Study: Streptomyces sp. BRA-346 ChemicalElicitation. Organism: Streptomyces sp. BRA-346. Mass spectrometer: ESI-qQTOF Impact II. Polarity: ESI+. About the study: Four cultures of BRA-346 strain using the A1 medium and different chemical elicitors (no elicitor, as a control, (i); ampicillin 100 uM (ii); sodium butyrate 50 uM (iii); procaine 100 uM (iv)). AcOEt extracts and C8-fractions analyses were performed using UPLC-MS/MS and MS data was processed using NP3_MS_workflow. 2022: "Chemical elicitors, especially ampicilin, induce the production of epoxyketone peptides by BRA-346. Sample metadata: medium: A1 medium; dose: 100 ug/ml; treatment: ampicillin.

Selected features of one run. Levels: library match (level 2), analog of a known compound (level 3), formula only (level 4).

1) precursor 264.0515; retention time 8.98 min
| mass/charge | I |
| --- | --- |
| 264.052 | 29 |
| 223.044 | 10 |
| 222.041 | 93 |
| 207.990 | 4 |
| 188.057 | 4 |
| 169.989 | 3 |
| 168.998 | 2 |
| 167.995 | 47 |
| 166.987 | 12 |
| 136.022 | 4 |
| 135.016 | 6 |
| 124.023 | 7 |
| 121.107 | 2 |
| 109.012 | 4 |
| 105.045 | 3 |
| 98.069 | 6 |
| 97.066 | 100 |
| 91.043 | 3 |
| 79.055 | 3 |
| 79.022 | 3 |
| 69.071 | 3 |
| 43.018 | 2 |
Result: C13H14NOS2+; most likely C13H13NOS2 as [M+H]+. No structure assigned. Likely class: Benzothiazoles.

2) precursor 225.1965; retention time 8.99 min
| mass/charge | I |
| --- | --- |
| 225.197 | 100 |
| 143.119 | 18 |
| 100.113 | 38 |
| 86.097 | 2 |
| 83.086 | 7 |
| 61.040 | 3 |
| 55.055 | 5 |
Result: Best structure, with high confidence: Dicyclohexylurea, O=C(NC1CCCCC1)NC1CCCCC1 (C13H24N2O, [M+H]+). Likely class: Organic carbonic acids and derivatives.
Possible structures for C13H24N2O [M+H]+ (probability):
  Dicyclohexylurea, O=C(NC1CCCCC1)NC1CCCCC1 0.99
  none of these 0.01

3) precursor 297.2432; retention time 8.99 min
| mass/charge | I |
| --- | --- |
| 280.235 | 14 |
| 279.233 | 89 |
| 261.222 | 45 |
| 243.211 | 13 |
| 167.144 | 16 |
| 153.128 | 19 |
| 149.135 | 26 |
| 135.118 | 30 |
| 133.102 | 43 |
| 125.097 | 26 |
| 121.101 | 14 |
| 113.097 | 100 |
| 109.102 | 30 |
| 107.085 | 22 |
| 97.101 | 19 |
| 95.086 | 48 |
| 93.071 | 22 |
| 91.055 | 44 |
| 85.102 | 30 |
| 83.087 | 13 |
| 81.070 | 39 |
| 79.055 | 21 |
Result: Composition C18H33O3+; not identified further.

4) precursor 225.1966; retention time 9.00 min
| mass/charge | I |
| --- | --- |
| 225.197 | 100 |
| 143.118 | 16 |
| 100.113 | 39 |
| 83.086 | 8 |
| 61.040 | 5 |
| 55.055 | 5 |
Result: Best structure, with high confidence: Dicyclohexylurea, O=C(NC1CCCCC1)NC1CCCCC1 (C13H24N2O, [M+H]+). Likely class: Organic carbonic acids and derivatives.
Possible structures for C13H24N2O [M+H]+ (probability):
  Dicyclohexylurea, O=C(NC1CCCCC1)NC1CCCCC1 0.99
  none of these 0.01

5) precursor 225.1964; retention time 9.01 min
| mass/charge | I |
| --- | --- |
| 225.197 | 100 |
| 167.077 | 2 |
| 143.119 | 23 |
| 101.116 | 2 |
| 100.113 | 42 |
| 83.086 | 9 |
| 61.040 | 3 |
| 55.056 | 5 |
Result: Best structure, with high confidence: Dicyclohexylurea, O=C(NC1CCCCC1)NC1CCCCC1 (C13H24N2O, [M+H]+). Likely class: Organic carbonic acids and derivatives.
Possible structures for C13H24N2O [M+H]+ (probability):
  Dicyclohexylurea, O=C(NC1CCCCC1)NC1CCCCC1 0.98
  none of these 0.02

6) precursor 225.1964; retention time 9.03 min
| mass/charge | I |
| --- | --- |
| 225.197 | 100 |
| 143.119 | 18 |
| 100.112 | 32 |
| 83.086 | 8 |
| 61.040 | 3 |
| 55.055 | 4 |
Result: Best structure, with high confidence: Dicyclohexylurea, O=C(NC1CCCCC1)NC1CCCCC1 (C13H24N2O, [M+H]+). Likely class: Organic carbonic acids and derivatives.
Possible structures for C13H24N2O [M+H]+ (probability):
  Dicyclohexylurea, O=C(NC1CCCCC1)NC1CCCCC1 0.99
  none of these 0.01

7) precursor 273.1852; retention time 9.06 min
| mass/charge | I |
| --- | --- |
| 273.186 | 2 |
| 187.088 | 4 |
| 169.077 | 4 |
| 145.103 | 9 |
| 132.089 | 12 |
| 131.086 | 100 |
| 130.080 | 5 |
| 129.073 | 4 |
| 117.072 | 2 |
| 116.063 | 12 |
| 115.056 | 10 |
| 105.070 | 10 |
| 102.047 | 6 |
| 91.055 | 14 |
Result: Composition C18H25O2+; not identified further.

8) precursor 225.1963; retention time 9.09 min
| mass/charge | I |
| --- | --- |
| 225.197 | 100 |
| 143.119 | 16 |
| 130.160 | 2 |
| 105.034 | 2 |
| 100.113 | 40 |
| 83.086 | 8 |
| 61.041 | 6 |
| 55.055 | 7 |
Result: Best structure, with high confidence: Dicyclohexylurea, O=C(NC1CCCCC1)NC1CCCCC1 (C13H24N2O, [M+H]+).
Possible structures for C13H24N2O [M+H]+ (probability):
  Dicyclohexylurea, O=C(NC1CCCCC1)NC1CCCCC1 0.99
  none of these 0.01

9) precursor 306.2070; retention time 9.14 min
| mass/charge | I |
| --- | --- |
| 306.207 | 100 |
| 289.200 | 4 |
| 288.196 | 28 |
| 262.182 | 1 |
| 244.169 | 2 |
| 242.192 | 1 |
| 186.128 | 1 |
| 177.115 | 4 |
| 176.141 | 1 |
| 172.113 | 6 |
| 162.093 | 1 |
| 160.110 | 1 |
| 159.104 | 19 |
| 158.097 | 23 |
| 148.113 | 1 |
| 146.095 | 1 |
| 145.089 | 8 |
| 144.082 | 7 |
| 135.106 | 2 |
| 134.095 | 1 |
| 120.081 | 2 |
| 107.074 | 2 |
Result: C18H28NO3+; most likely C18H27NO3 as [M+H]+. No structure assigned.

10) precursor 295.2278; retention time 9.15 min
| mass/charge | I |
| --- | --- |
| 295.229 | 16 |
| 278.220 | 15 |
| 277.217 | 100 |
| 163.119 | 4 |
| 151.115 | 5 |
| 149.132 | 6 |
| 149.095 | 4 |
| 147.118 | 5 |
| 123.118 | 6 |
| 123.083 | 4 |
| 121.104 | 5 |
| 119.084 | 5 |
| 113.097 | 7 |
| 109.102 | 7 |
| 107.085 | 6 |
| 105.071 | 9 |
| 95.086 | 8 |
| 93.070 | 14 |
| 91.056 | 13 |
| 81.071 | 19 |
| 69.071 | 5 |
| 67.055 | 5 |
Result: Composition C18H31O3+; not identified further.

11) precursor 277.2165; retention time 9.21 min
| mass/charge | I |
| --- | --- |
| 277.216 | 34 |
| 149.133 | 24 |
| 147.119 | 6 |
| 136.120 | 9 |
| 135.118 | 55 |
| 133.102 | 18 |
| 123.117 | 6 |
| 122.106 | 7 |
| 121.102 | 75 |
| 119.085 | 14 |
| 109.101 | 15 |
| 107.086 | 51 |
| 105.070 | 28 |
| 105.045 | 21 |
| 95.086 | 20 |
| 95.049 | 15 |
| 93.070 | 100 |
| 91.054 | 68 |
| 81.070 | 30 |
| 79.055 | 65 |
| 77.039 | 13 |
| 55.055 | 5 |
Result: Composition C18H29O2+; not identified further. Likely class: Fatty Acyls.

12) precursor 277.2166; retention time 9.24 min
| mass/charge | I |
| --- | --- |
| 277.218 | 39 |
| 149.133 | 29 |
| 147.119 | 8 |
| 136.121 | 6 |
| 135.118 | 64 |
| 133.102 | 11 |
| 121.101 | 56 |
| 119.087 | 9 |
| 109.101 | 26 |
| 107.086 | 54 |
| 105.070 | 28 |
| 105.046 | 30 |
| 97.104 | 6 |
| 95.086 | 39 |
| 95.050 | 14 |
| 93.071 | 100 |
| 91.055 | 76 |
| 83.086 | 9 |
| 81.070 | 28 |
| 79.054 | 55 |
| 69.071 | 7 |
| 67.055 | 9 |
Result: Composition C18H29O2+; not identified further. Likely class: Fatty Acyls.

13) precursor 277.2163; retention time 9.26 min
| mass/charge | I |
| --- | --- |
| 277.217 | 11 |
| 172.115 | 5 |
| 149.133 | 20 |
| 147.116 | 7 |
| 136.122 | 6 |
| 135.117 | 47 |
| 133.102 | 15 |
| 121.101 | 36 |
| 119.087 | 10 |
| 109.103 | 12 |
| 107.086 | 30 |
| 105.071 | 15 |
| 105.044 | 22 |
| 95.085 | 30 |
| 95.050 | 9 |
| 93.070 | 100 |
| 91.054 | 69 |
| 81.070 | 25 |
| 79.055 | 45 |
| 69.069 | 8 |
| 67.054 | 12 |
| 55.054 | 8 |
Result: Composition C18H29O2+; not identified further. Likely class: Fatty Acyls.

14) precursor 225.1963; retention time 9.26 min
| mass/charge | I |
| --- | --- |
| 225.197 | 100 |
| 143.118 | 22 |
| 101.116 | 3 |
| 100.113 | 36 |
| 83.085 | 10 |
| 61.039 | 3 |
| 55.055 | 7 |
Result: Best structure, with high confidence: Dicyclohexylurea, O=C(NC1CCCCC1)NC1CCCCC1 (C13H24N2O, [M+H]+). Likely class: Organic carbonic acids and derivatives.
Possible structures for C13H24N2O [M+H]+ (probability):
  Dicyclohexylurea, O=C(NC1CCCCC1)NC1CCCCC1 0.99
  none of these 0.01

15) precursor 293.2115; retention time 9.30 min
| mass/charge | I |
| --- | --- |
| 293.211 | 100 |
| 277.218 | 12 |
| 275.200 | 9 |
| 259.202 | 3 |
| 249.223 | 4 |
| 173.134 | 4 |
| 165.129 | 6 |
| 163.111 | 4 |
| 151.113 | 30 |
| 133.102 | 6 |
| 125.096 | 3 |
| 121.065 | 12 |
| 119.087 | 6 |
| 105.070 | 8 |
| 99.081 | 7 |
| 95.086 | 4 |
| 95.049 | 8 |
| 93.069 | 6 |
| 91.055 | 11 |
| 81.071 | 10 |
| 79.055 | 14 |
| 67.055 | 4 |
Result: Composition C18H29O3+; not identified further.
Possible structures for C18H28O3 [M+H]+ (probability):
  12,13(S)-EOTrE, CCC=CCC1OC1=CC=CCCCCCCCC(=O)O 0.06
  colnelenic acid, CCC=CCC=CC=COC=CCCCCCCC(=O)O 0.03
  none of these 0.91

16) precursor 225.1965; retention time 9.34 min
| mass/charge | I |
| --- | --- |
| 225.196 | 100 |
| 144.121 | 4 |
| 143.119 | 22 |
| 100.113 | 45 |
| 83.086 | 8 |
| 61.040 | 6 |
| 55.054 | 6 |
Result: Best structure, with high confidence: Dicyclohexylurea, O=C(NC1CCCCC1)NC1CCCCC1 (C13H24N2O, [M+H]+). Likely class: Organic carbonic acids and derivatives.
Possible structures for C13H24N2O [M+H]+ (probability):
  Dicyclohexylurea, O=C(NC1CCCCC1)NC1CCCCC1 0.99
  none of these 0.01

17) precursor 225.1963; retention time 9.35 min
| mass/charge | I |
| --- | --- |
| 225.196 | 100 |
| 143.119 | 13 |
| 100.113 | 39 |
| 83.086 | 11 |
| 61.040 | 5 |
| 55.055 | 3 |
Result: Best structure, with high confidence: Dicyclohexylurea, O=C(NC1CCCCC1)NC1CCCCC1 (C13H24N2O, [M+H]+). Likely class: Organic carbonic acids and derivatives.
Possible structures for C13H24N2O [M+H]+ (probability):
  Dicyclohexylurea, O=C(NC1CCCCC1)NC1CCCCC1 1.00
  none of these 0.00

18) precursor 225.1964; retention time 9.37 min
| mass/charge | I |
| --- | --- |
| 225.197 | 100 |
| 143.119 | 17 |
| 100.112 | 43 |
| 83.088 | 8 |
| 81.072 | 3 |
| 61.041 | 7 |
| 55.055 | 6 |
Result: Best structure, with high confidence: Dicyclohexylurea, O=C(NC1CCCCC1)NC1CCCCC1 (C13H24N2O, [M+H]+). Likely class: Organic carbonic acids and derivatives.
Possible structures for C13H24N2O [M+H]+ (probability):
  Dicyclohexylurea, O=C(NC1CCCCC1)NC1CCCCC1 0.99
  none of these 0.01

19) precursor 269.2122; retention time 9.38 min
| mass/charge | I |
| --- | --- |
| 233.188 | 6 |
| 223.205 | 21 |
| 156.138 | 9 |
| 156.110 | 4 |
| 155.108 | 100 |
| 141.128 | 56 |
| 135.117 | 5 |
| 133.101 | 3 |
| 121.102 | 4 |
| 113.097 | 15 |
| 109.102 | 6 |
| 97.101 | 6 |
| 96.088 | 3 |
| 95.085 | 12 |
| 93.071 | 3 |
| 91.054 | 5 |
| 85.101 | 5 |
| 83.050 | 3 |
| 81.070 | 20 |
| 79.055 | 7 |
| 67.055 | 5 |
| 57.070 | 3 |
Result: Composition C16H29O3+; not identified further.

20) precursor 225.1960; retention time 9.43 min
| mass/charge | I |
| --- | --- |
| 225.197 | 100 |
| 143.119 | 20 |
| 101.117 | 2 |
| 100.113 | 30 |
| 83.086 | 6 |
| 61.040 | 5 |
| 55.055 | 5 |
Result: [M+H]+, C13H24N2O, O=C(NC1CCCCC1)NC1CCCCC1, Dicyclohexylurea [level 2]

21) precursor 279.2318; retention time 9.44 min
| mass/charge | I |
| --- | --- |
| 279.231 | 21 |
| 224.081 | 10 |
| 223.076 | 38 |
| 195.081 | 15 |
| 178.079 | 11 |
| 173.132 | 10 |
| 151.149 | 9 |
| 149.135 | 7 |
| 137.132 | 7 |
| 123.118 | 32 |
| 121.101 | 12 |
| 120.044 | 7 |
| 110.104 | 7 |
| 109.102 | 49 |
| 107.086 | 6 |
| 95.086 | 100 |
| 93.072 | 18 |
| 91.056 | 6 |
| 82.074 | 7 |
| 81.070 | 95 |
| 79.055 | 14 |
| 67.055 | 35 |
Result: Composition C18H31O2+; not identified further. Likely class: Fatty Acyls.

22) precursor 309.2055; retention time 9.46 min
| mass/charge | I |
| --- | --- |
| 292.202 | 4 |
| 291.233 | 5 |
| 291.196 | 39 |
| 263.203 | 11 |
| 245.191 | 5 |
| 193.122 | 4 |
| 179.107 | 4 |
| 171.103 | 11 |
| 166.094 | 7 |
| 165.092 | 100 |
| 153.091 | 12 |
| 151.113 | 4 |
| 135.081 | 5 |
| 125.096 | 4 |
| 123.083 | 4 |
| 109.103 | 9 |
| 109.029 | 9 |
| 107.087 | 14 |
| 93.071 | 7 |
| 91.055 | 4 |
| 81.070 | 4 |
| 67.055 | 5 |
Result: Composition C18H29O4+; not identified further.

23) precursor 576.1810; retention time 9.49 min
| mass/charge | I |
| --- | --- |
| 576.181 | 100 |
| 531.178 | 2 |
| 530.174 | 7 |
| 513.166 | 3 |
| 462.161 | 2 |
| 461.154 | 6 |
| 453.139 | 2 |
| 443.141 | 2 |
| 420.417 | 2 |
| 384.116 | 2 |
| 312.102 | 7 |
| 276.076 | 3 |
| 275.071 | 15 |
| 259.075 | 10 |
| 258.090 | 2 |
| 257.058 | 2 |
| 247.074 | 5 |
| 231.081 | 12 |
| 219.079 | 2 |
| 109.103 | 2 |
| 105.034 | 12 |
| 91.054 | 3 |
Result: No annotation.

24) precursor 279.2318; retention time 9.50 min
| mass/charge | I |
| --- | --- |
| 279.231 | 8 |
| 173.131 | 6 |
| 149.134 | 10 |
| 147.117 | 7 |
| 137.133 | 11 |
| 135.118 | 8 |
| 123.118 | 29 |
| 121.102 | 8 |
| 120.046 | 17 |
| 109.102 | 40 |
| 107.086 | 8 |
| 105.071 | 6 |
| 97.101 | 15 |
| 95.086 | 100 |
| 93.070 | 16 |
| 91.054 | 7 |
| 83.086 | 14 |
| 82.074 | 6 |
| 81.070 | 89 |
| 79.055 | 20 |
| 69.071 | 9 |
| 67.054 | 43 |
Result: Composition C18H31O2+; not identified further. Likely class: Fatty Acyls.

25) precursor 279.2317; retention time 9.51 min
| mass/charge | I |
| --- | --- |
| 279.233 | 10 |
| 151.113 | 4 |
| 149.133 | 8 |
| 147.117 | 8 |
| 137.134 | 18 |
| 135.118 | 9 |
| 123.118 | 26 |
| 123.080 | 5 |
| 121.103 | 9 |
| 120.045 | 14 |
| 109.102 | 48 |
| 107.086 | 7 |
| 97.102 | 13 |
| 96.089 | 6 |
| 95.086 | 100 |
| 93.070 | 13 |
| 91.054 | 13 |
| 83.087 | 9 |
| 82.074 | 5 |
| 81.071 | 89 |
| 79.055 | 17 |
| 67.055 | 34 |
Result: Composition C18H31O2+; not identified further. Likely class: Fatty Acyls.
